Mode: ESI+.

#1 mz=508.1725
227.0827 [68] <C13H11N2O2+>,
237.0658 [68] <C14H9N2O2+>,
255.0768 [73] <C14H11N2O3+>,
257.0531 [37],
263.0803 [75],
265.0616 [63] <C15H9N2O3+>,
279.0759 [62],
281.0918 [144],
282.0938 [40],
291.0774 [274] <C17H11N2O3+>,
292.0819 [80],
299.1033 [204] <C16H15N2O4+>,
309.0871 [999] <C17H13N2O4+>,
310.0900 [230],
327.0979 [360] <C17H15N2O5+>,
328.1010 [95],
372.1321 [41],
418.1416 [49] <C23H20N3O5+>,
444.1553 [72] <C25H22N3O5+>,
490.1608 [317] <C26H24N3O7+>,
491.1689 [109] <C26H25N3O7+•>,
508.1689 [112] <C26H26N3O8+ (precursor)>
Assignment: Likely formula C26H25N3O8 ([M+H]+, ion C26H26N3O8+). (p = 0.97). RT 4.7 min.

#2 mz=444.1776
227.0820 [101] <C13H11N2O2+>,
229.0616 [49] <C12H9N2O3+>,
237.0669 [68] <C14H9N2O2+>,
251.0830 [67] <C15H11N2O2+>,
255.0786 [110],
263.0816 [95] <C16H11N2O2+>,
265.0608 [49] <C15H9N2O3+>,
279.0744 [51],
281.0921 [196] <C16H13N2O3+>,
291.0766 [256],
292.0796 [43],
299.1040 [191] <C16H15N2O4+>,
309.0876 [999] <C17H13N2O4+>,
310.0909 [212],
327.0982 [290] <C17H15N2O5+>,
328.1029 [56],
354.1455 [51] <C19H20N3O4+>,
380.1600 [89],
398.1728 [74] <C21H24N3O5+>,
426.1668 [247] <C22H24N3O6+>,
427.1708 [58],
444.1782 [104] <C22H26N3O7+ (precursor)>
Assignment: Likely formula C22H25N3O7 ([M+H]+, ion C22H26N3O7+). Likely class: Harmala alkaloids. (p = 0.95). RT 4.9 min.

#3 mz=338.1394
108.0455 [67] <C6H6NO+>,
134.0605 [47] <C8H8NO+>,
144.0803 [84] <C10H10N+>,
146.0590 [120],
159.0675 [87],
160.0769 [342] <C10H10NO+>,
161.0805 [67],
171.0692 [45],
172.0759 [830] <C11H10NO+>,
173.0775 [135],
188.0708 [314] <C11H10NO2+>,
189.0845 [63],
190.0890 [160],
194.1157 [62],
200.0710 [999] <C12H10NO2+>,
201.0763 [82],
218.0828 [214] <C12H12NO3+>,
219.0857 [47],
223.1426 [48],
237.1208 [53],
251.2166 [51],
336.2251 [65]
Assignment: The ion is C20H20NO4+. (p = 0.96). RT 3.9 min.

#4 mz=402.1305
182.0603 [61] <C12H8NO+>,
183.0565 [66] <C11H7N2O+>,
227.0818 [168] <C13H11N2O2+>,
229.0618 [60] <C12H9N2O3+>,
235.0870 [73] <C15H11N2O+>,
237.0647 [102] <C11H11NO5+•>,
238.0734 [51],
251.0827 [93] <C15H11N2O2+>,
255.0771 [139] <C14H11N2O3+>,
263.0811 [174],
279.0760 [62],
281.0928 [325] <C16H13N2O3+>,
282.0945 [58],
291.0767 [310] <C17H11N2O3+>,
292.0825 [64],
299.1028 [285] <C16H15N2O4+>,
300.1075 [53],
309.0870 [999] <C17H13N2O4+>,
310.0901 [208],
312.0975 [52],
327.0970 [251],
384.1186 [215]
Assignment: Likely formula C19H19N3O7 ([M+H]+, ion C19H20N3O7+). (p = 0.93). RT 4.2 min.

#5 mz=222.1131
82.0661 [373] <C5H8N+>,
92.0502 [139] <C6H6N+>,
93.0575 [74],
94.0658 [473] <C6H8N+>,
95.0499 [97] <C6H7O+>,
96.0463 [58],
108.0440 [67] <C6H6NO+>,
110.0604 [769] <C6H8NO+>,
113.0597 [58] <C6H9O2+>,
118.0662 [83] <C8H8N+>,
120.0458 [65],
120.0808 [46] <C8H10N+>,
121.0523 [47],
132.0814 [150] <C9H10N+>,
133.0877 [204],
134.0605 [55] <C8H8NO+>,
134.0958 [151] <C9H12N+>,
138.0554 [999] <C7H8NO2+>,
148.1123 [579] <C10H14N+>,
149.1172 [55],
158.0966 [51] <C11H12N+>,
194.1182 [186] <C11H16NO2+>
Assignment: Likely formula C12H15NO3 ([M+H]+, ion C12H16NO3+). (p = 0.95). RT 4.4 min.

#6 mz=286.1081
130.0657 [528] <C9H8N+>,
131.0510 [189],
140.0355 [222] <C6H6NO3+>,
167.0628 [118],
181.0654 [269] <C13H9O+>,
183.0685 [228] <C12H9NO+•>,
184.0753 [187] <C12H10NO+>,
185.0734 [271],
193.0813 [130],
196.0758 [135] <C13H10NO+>,
197.0837 [90],
198.0915 [999] <C13H12NO+>,
199.0936 [171],
207.0845 [100],
211.0869 [213],
222.0901 [129] <C12H14O4+•>,
223.0858 [444],
226.0863 [270] <C14H12NO2+>,
241.0815 [113],
249.1047 [169],
267.1112 [450],
268.1483 [125]
Assignment: The ion is C16H16NO4+. (p = 0.96). RT 4.0 min.

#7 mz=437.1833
166.0888 [42],
182.0974 [122] <C13H12N+>,
210.0927 [87] <C14H12NO+>,
212.1310 [84],
221.1310 [68],
228.1021 [191] <C14H14NO2+>,
235.0842 [37],
239.1386 [49],
247.0932 [39],
263.0822 [999] <C16H11N2O2+>,
264.0841 [238],
281.0929 [439] <C16H13N2O3+>,
282.0995 [76],
291.0781 [201] <C17H11N2O3+>,
293.0922 [39],
308.1052 [57],
309.0870 [402] <C17H13N2O4+>,
310.0909 [119],
351.2280 [85],
419.1724 [103] <C23H23N4O4+>,
435.2414 [42],
437.1841 [192] <C23H25N4O5+ (precursor)>
Assignment: The ion is C23H25N4O5+. (p = 0.92). RT 4.3 min.
Chance of each structure for C23H24N4O5 [M+H]+: NCCCCC(NC(=O)CN1C(=O)c2ccccc2N2C(=O)c3ccccc3C12)C(=O)O (in silico), p=7%; NCCCCC(NC(=O)c1cc2c([nH]c3ccccc32)c(-c2ccc(CO)o2)n1)C(=O)O (in silico), p=5%; not listed, p=88%

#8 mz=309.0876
205.0766 [44] <C14H9N2+>,
206.0841 [157] <C14H10N2+•>,
207.0906 [70],
234.0790 [32],
235.0866 [71] <C15H11N2O+>,
263.0819 [999] <C16H11N2O2+>,
264.0851 [167],
281.0926 [122] <C16H13N2O3+>,
309.0876 [61] <C17H13N2O4+ (precursor)>
Assignment: The ion is C17H13N2O4+. Likely class: Harmala alkaloids. (p = 1.00). RT 4.5 min.

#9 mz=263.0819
177.0596 [60],
178.0652 [51] <C13H8N+>,
179.0698 [52],
180.0824 [331],
181.0830 [68],
190.0653 [87] <C14H8N+>,
192.0705 [103],
193.0731 [49],
203.0637 [65],
204.0697 [186] <C14H8N2+•>,
205.0761 [549] <C14H9N2+>,
206.0839 [999] <C14H10N2+•>,
207.0910 [230],
208.0749 [82],
216.0703 [120],
217.0756 [155],
221.0720 [75] <C14H9N2O+>,
232.0645 [68],
234.0795 [119] <C15H10N2O+•>,
235.0860 [152],
236.0625 [53],
263.0825 [563] <C16H11N2O2+ (precursor)>
Assignment: Likely formula C16H10N2O2 ([M+H]+, ion C16H11N2O2+). (p = 0.95). RT 4.6 min.
Chance of each structure for C16H10N2O2 [M+H]+: Styelsamine C, O=Cc1cc(O)c2nccc3c2c1Nc1ccccc1-3, p=35%; 3,8-dihydroindolo[7,6-g]indole-1,6-dicarbaldehyde, O=Cc1c[nH]c2c1ccc1c2ccc2c(C=O)c[nH]c21, p=7%; 2,3-bis(furan-2-yl)quinoxaline, c1coc(-c2nc3ccccc3nc2-c2ccco2)c1, p=6%; not listed, p=52%

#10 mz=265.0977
167.0609 [103] <C11H7N2+>,
185.0714 [122] <C11H9N2O+>,
205.0771 [40],
206.0844 [999] <C14H10N2+•>,
207.0900 [272],
208.0964 [39],
219.0924 [261] <C15H11N2+>,
220.0968 [48],
235.0871 [95] <C15H11N2O+>,
247.0870 [380] <C16H11N2O+>,
248.0924 [95],
265.0977 [906] <C16H13N2O2+ (precursor)>
Assignment: The ion is C16H13N2O2+. (p = 1.00). RT 3.9 min.

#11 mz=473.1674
227.0823 [96] <C13H11N2O2+>,
251.0824 [124] <C15H11N2O2+>,
255.0749 [94],
261.0670 [82] <C16H9N2O2+>,
263.0815 [119] <C16H11N2O2+>,
279.0772 [169] <C16H11N2O3+>,
281.0923 [185] <C16H13N2O3+>,
291.0763 [283] <C17H11N2O3+>,
292.0800 [89],
299.1036 [200] <C16H15N2O4+>,
309.0870 [999] <C17H13N2O4+>,
310.0923 [261],
326.1156 [107] <C19H18O5+•>,
327.0984 [343] <C17H15N2O5+>,
328.1024 [84],
344.1263 [87],
390.1098 [63] <C21H16N3O5+>,
407.1354 [165] <C21H19N4O5+>,
438.1306 [74] <C22H20N3O7+>,
455.1577 [106] <C22H23N4O7+>,
457.2537 [87],
473.1680 [74] <C22H25N4O8+ (precursor)>
Assignment: Likely formula C22H24N4O8 ([M+H]+, ion C22H25N4O8+). (p = 0.94). RT 4.1 min.

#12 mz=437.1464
206.0840 [34],
247.0871 [48] <C16H11N2O+>,
263.0819 [999] <C16H11N2O2+>,
264.0854 [194],
281.0927 [386] <C16H13N2O3+>,
282.0953 [70],
291.0770 [137] <C17H11N2O3+>,
308.1039 [50] <C17H14N3O3+>,
309.0873 [350] <C17H13N2O4+>,
310.0908 [70],
419.1357 [84] <C22H19N4O5+>,
420.1255 [38],
437.1457 [63] <C22H21N4O6+ (precursor)>
Assignment: Likely formula C22H20N4O6 ([M+H]+, ion C22H21N4O6+). (p = 0.98). RT 4.5 min.
Chance of each structure for C22H20N4O6 [M+H]+: NC(=O)CCC(NC(=O)c1cc2c([nH]c3ccccc32)c(-c2ccc(CO)o2)n1)C(=O)O (in silico), p=22%; not listed, p=78%

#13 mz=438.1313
206.0836 [34],
263.0818 [999] <C16H11N2O2+>,
264.0853 [197],
281.0929 [359] <C16H13N2O3+>,
282.0961 [69],
291.0762 [106],
309.0873 [300] <C17H13N2O4+>,
310.0908 [63],
420.1191 [33],
438.1301 [98] <C22H20N3O7+ (precursor)>
Assignment: Likely formula C22H19N3O7 ([M+H]+, ion C22H20N3O7+). Likely class: Carboxylic acids and derivatives. (p = 0.95). RT 4.7 min.
Chance of each structure for C22H19N3O7 [M+H]+: O=C(O)CCC(NC(=O)c1cc2c([nH]c3ccccc32)c(-c2ccc(CO)o2)n1)C(=O)O (in silico), p=21%; not listed, p=79%

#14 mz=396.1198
206.0851 [64],
207.0910 [31],
235.0863 [46] <C15H11N2O+>,
263.0820 [999] <C16H11N2O2+>,
264.0849 [181],
281.0924 [231] <C16H13N2O3+>,
282.0962 [46],
291.0763 [46] <C17H11N2O3+>,
309.0876 [144] <C17H13N2O4+>
Assignment: Likely formula C20H17N3O6 ([M+H]+, ion C20H18N3O6+). (p = 0.91). RT 4.6 min.
Chance of each structure for C20H17N3O6 [M+H]+: O=C(NC(CO)C(=O)O)c1cc2c([nH]c3ccccc32)c(-c2ccc(CO)o2)n1 (in silico), p=20%; not listed, p=80%

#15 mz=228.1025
115.0550 [134] <C9H7+>,
155.0855 [49] <C12H11+>,
165.0705 [323] <C13H9+>,
166.0754 [39],
167.0735 [264] <C12H9N+•>,
168.0796 [74],
180.0814 [409] <C13H10N+>,
181.0873 [99],
182.0970 [999] <C13H12N+>,
183.1006 [108],
228.1027 [194] <C14H14NO2+ (precursor)>
Assignment: The ion is C14H14NO2+. (p = 1.00). RT 4.5 min.

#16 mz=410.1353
206.0842 [38],
235.0871 [30],
263.0818 [999] <C16H11N2O2+>,
264.0850 [185],
281.0928 [336] <C16H13N2O3+>,
282.0954 [57],
291.0769 [81] <C17H11N2O3+>,
309.0871 [264] <C17H13N2O4+>,
310.0909 [52],
392.1245 [62] <C21H18N3O5+>,
410.1359 [59] <C21H20N3O6+ (precursor)>
Assignment: Likely formula C21H19N3O6 ([M+H]+, ion C21H20N3O6+). (p = 0.95). RT 4.8 min.
Chance of each structure for C21H19N3O6 [M+H]+: CC(O)C(NC(=O)c1cc2c([nH]c3ccccc32)c(-c2ccc(CO)o2)n1)C(=O)O (in silico), p=16%; not listed, p=84%

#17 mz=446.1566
227.0827 [109] <C13H11N2O2+>,
237.0670 [60] <C14H9N2O2+>,
251.0817 [85] <C15H11N2O2+>,
255.0781 [123] <C14H11N2O3+>,
263.0809 [140],
279.0779 [64] <C16H11N2O3+>,
281.0929 [182] <C16H13N2O3+>,
283.0623 [52],
291.0772 [282],
292.0788 [77],
299.1031 [301] <C16H15N2O4+>,
300.1077 [59],
309.0874 [999] <C17H13N2O4+>,
310.0915 [260],
327.0990 [420] <C17H15N2O5+>,
328.1026 [95],
382.1393 [48],
410.1353 [83] <C21H20N3O6+>,
414.1319 [56] <C20H20N3O7+>,
428.1468 [301] <C21H22N3O7+>,
429.1478 [67],
446.1584 [105] <C21H24N3O8+ (precursor)>
Assignment: Likely formula C21H23N3O8 ([M+H]+, ion C21H24N3O8+). Likely class: Harmala alkaloids. (p = 0.97). RT 4.3 min.
Chance of each structure for C21H23N3O8 [M+H]+: CC(O)C(NC(=O)c1cc2c([nH]c3ccccc32)c(C(=O)CC(O)C(O)CO)n1)C(=O)O (in silico), p=12%; not listed, p=88%

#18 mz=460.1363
227.0816 [94] <C13H11N2O2+>,
229.0614 [39],
237.0673 [65] <C14H9N2O2+>,
251.0823 [73] <C15H11N2O2+>,
255.0783 [97],
263.0825 [114] <C16H11N2O2+>,
265.0608 [50] <C15H9N2O3+>,
279.0767 [69] <C16H11N2O3+>,
281.0921 [221] <C16H13N2O3+>,
282.0958 [50],
291.0777 [287] <C17H11N2O3+>,
292.0808 [56],
299.1035 [267] <C16H15N2O4+>,
300.1071 [51],
309.0876 [999] <C17H13N2O4+>,
310.0921 [196],
327.0987 [325] <C17H15N2O5+>,
328.1006 [67],
370.1056 [44],
442.1255 [270] <C21H20N3O8+>,
443.1308 [66],
460.1354 [53] <C21H22N3O9+ (precursor)>
Assignment: Likely formula C21H21N3O9 ([M+H]+, ion C21H22N3O9+). Likely class: Carboxylic acids and derivatives. (p = 0.92). RT 4.2 min.

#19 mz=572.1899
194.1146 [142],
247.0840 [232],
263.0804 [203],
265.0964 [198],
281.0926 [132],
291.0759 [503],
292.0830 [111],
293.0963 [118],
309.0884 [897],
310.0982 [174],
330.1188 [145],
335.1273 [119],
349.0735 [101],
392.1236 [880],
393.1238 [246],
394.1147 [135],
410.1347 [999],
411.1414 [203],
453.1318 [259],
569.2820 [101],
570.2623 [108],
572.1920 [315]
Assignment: No confident match or formula. RT 4.4 min.

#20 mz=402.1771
82.0664 [61],
94.0647 [33],
110.0606 [190] <C6H8NO+>,
113.0595 [57] <C6H9O2+>,
136.1116 [50] <C9H14N+>,
138.0550 [486] <C7H8NO2+>,
139.0574 [41],
148.1125 [182] <C10H14N+>,
176.1076 [76] <C11H14NO+>,
182.1175 [117] <C10H16NO2+>,
194.1181 [999] <C11H16NO2+>,
195.1212 [127],
222.1128 [154] <C12H16NO3+>,
240.1226 [54]
Assignment: Likely formula C18H27NO9 ([M+H]+, ion C18H28NO9+). (p = 0.99). RT 4.0 min.

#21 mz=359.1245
170.0609 [52] <C11H8NO+>,
195.0562 [167] <C12H7N2O+>,
213.0664 [161] <C12H9N2O2+>,
221.0717 [44] <C14H9N2O+>,
222.0785 [57],
235.0875 [93] <C15H11N2O+>,
237.0663 [113] <C14H9N2O2+>,
238.0728 [44],
251.0824 [181] <C15H11N2O2+>,
252.0852 [39],
255.0774 [92] <C14H11N2O3+>,
263.0831 [94] <C16H11N2O2+>,
265.0611 [94] <C15H9N2O3+>,
281.0924 [330] <C16H13N2O3+>,
282.0962 [43],
283.0727 [161] <C15H11N2O4+>,
291.0765 [48] <C17H11N2O3+>,
299.1031 [999] <C16H15N2O4+>,
300.1064 [165],
309.0877 [252] <C17H13N2O4+>,
327.0981 [948] <C17H15N2O5+>,
328.1010 [143]
Assignment: Likely formula C18H18N2O6 ([M+H]+, ion C18H19N2O6+). (p = 0.97). RT 4.1 min.

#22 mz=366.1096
206.0842 [76],
207.0906 [38],
235.0870 [44] <C15H11N2O+>,
263.0819 [999] <C16H11N2O2+>,
264.0853 [169],
281.0925 [200] <C16H13N2O3+>,
282.0959 [31],
291.0767 [41] <C17H11N2O3+>,
309.0877 [124] <C17H13N2O4+>
Assignment: Likely formula C19H15N3O5 ([M+H]+, ion C19H16N3O5+). (p = 0.96). RT 4.8 min.
Chance of each structure for C19H15N3O5 [M+H]+: O=C(O)CNC(=O)c1cc2c([nH]c3ccccc32)c(-c2ccc(CO)o2)n1 (in silico), p=18%; not listed, p=82%

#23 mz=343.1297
195.0574 [42],
195.0927 [44] <C13H11N2+>,
206.0839 [79],
219.0930 [58] <C15H11N2+>,
221.0716 [93] <C14H9N2O+>,
222.0794 [136] <C14H10N2O+•>,
223.0854 [53],
235.0871 [141] <C15H11N2O+>,
247.0877 [109] <C16H11N2O+>,
251.0815 [75] <C15H11N2O2+>,
265.0979 [546] <C16H13N2O2+>,
266.1003 [76],
281.0910 [49],
283.1085 [999] <C16H15N2O3+>,
284.1119 [145],
293.0922 [271] <C17H13N2O3+>,
294.0949 [54],
299.1029 [83] <C16H15N2O4+>,
309.0876 [101] <C17H13N2O4+>,
311.1029 [768] <C17H15N2O4+>,
312.1068 [105],
327.0989 [95] <C17H15N2O5+>
Assignment: Likely formula C18H18N2O5 ([M+H]+, ion C18H19N2O5+). (p = 0.92). RT 4.2 min.

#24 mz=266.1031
80.0506 [59] <C5H6N+>,
85.0284 [60] <C4H5O2+>,
108.0447 [559] <C6H6NO+>,
109.0506 [67],
117.0596 [75],
118.0647 [344] <C8H8N+>,
119.0698 [54],
120.0818 [235] <C8H10N+>,
132.0465 [145],
133.0498 [55],
134.0605 [161] <C8H8NO+>,
136.0749 [129],
146.0600 [999] <C9H8NO+>,
147.0661 [326],
148.0753 [517] <C9H10NO+>,
149.0796 [128],
162.0572 [101],
164.0698 [97],
180.0654 [67] <C9H10NO3+>,
192.0657 [827] <C10H10NO3+>,
192.1016 [55] <C11H14NO2+>,
193.0721 [85]
Assignment: Likely formula C13H15NO5 ([M+H]+, ion C13H16NO5+). (p = 0.91). RT 4.7 min.

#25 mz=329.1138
183.0558 [103] <C11H7N2O+>,
211.0510 [119] <C12H7N2O2+>,
213.0672 [204] <C12H9N2O2+>,
219.0932 [154] <C15H11N2+>,
221.0712 [105] <C14H9N2O+>,
222.0765 [154] <C11H12NO4+>,
223.0868 [115] <C14H11N2O+>,
229.0598 [107],
235.0857 [115],
237.1025 [206] <C15H13N2O+>,
239.0826 [104] <C14H11N2O2+>,
247.0874 [174] <C16H11N2O+>,
251.0818 [444] <C15H11N2O2+>,
263.0817 [137] <C16H11N2O2+>,
265.0974 [999] <C16H13N2O2+>,
266.1006 [148],
275.0816 [165] <C17H11N2O2+>,
283.1071 [572],
293.0929 [967] <C17H13N2O3+>,
294.0950 [136],
311.1038 [709] <C17H15N2O4+>,
312.1066 [130]
Assignment: Likely formula C17H16N2O5 ([M+H]+, ion C17H17N2O5+). Likely class: Harmala alkaloids. (p = 0.99). RT 4.5 min.
Chance of each structure for C17H16N2O5 [M+H]+: O=C(O)c1cc2c([nH]c3ccccc32)c(C(=O)CCC(O)CO)n1 (in silico), p=17%; not listed, p=83%

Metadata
Source given for the study: food metagenome
Mass spectrometer: maXis
Method: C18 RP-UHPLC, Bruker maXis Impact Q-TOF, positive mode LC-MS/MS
Extract: ethanol
Material: food and beverage
Dataset: Global Foodomics dataset 3500
